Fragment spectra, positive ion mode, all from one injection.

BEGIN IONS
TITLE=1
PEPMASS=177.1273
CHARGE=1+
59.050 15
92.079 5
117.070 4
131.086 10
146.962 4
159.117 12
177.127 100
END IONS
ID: The ion is C12H17O+. (p = 1.00). Eluted at 11.7 min.
Fragment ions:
59.050 C3H7O+
117.070 C9H9+ loss of C3H8O
131.086 C10H11+ loss of C2H6O
159.117 C12H15+ loss of H2O
177.127 C12H17O+ (precursor)

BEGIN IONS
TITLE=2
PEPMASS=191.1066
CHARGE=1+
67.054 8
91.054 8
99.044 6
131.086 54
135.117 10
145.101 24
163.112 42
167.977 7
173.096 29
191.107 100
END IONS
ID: The ion is C12H15O2+. (p = 1.00). Eluted at 11.6 min.
Fragment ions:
67.054 C5H7+
91.054 C7H7+
99.044 C5H7O2+ loss of C7H8
131.086 C10H11+ loss of C2H4O2
135.117 C10H15+ loss of C2O2
145.101 C11H13+ loss of CH2O2
163.112 C11H15O+ loss of CO
173.096 C12H13O+ loss of H2O
191.107 C12H15O2+ (precursor)

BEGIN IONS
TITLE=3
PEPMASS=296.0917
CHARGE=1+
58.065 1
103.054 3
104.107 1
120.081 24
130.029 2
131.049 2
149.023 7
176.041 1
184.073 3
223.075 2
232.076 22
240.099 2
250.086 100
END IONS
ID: Likely formula C17H13NO4 ([M+H]+, ion C17H14NO4+). Class: Carboxylic acids and derivatives. (p = 0.92). Eluted at 11.7 min.
Chance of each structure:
25% N-Phthaloyl-L-phenylalanine, O=C(O)C(Cc1ccccc1)N1C(=O)c2ccccc2C1=O as [M+H]+
10% 2-[(1-carboxy-2-phenylethyl)carbamoyl]benzoic acid, O=C(O)c1ccccc1C(=O)NC(Cc1ccccc1)C(=O)O as [M+H-H2O]+
3% O=C1OC(=NC(Cc2ccccc2)C(=O)O)c2ccccc21 as [M+H]+ (in silico)
62% none of these
Fragment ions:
149.023 C8H5O3+
232.076 C16H10NO+ loss of CH2O2 + H2O
250.086 C16H12NO2+ loss of CH2O2

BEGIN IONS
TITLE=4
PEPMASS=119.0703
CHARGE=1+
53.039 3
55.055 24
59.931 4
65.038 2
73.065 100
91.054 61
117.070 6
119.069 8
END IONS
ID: Likely formula C5H10O3 ([M+H]+, ion C5H11O3+). (p = 0.98). Eluted at 11.7 min.
Chance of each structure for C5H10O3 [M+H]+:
36% 2-Hydroxy-3-methylbutyric acid, CC(C)C(O)C(=O)O
15% CCCC(O)C(=O)O
8% 2-hydroxy-2-methylbutyric acid, CCC(C)(O)C(=O)O
4% 3-hydroxy-2,2-dimethylpropanoic acid, CC(C)(CO)C(=O)O
37% none of these
Fragment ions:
55.055 C4H7+ loss of CH2O2 + H2O
73.065 C4H9O+ loss of CH2O2

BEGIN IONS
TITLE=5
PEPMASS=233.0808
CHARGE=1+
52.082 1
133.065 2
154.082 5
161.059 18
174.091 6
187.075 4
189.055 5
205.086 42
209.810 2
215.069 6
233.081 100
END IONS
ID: The ion is C13H13O4+. (p = 1.00). Eluted at 11.5 min.
Chance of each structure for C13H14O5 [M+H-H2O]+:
12% Citrinin, CC1=C2C(=COC(C)C2C)C(=O)C(C(=O)O)=C1O
88% none of these
Fragment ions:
133.065 C9H9O+
161.059 C10H9O2+ loss of C3H4O2
187.075 C12H11O2+ loss of CH2O2
189.055 C11H9O3+ loss of C2H4O
205.086 C12H13O3+ loss of CO
233.081 C13H13O4+ (precursor)

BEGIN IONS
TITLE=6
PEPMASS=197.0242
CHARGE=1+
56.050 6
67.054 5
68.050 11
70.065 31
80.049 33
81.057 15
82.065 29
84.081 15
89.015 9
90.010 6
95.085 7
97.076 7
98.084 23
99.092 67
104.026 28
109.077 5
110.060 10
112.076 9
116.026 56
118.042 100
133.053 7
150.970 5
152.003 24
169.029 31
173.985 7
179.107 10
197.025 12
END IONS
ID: The ion is C6H11Cl2N2O+. Another ion of the same compound would help confirm this. (p = 0.92). Eluted at 11.6 min.
Fragment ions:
56.050 C3H6N+
67.054 C5H7+
68.050 C4H6N+
70.065 C4H8N+
80.049 C5H6N+
82.065 C5H8N+
84.081 C5H10N+
89.015 C4H6Cl+
90.010 C3H5ClN+
97.076 C5H9N2+ loss of CH2Cl2O
99.092 C5H11N2+ loss of CCl2O
104.026 C4H7ClN+ loss of C2H4ClNO
109.077 C6H9N2+ loss of H2Cl2O
112.076 C6H10NO+ loss of HCl2N
116.026 C5H7ClN+ loss of CH4ClNO
118.042 C5H9ClN+ loss of CH2ClNO
133.053 C5H10ClN2+ loss of CHClO
152.003 C5H8Cl2N+ loss of CH3NO
169.029 C5H11Cl2N2+ loss of CO
197.025 C6H11Cl2N2O+ (precursor)

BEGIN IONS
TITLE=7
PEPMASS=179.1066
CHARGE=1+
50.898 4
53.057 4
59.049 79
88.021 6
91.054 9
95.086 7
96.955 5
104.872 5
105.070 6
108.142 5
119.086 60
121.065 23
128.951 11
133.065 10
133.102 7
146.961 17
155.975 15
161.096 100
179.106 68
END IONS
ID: The ion is C11H15O2+. Class: Organooxygen compounds. (p = 1.00). Eluted at 11.9 min.
Fragment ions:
59.049 C3H7O+
91.054 C7H7+ loss of C4H8O2
95.086 C7H11+ loss of C4H4O2
105.070 C8H9+ loss of C3H6O2
119.086 C9H11+ loss of C2H4O2
121.065 C8H9O+ loss of C3H6O
133.065 C9H9O+ loss of C2H6O
161.096 C11H13O+ loss of H2O
179.106 C11H15O2+ (precursor)

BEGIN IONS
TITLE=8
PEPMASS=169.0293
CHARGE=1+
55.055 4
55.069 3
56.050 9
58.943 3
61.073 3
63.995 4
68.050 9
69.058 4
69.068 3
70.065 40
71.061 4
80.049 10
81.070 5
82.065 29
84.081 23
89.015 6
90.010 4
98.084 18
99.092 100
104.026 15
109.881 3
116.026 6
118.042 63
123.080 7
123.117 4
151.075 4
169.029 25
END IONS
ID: The ion is C5H11Cl2N2+. Possibly formed in the source. (p = 0.95). Eluted at 11.6 min.
Fragment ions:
56.050 C3H6N+
68.050 C4H6N+
70.065 C4H8N+ loss of CH3Cl2N
71.061 C3H7N2+ loss of C2H4Cl2
82.065 C5H8N+ loss of H3Cl2N
84.081 C5H10N+ loss of HCl2N
89.015 C4H6Cl+ loss of CH5ClN2
99.092 C5H11N2+ loss of Cl2
104.026 C4H7ClN+ loss of CH4ClN
118.042 C5H9ClN+ loss of H2ClN
169.029 C5H11Cl2N2+ (precursor)

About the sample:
Organism or sample type: Homo sapiens
Method: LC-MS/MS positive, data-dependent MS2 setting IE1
Material: serum (reference material SRM 909c)
Study: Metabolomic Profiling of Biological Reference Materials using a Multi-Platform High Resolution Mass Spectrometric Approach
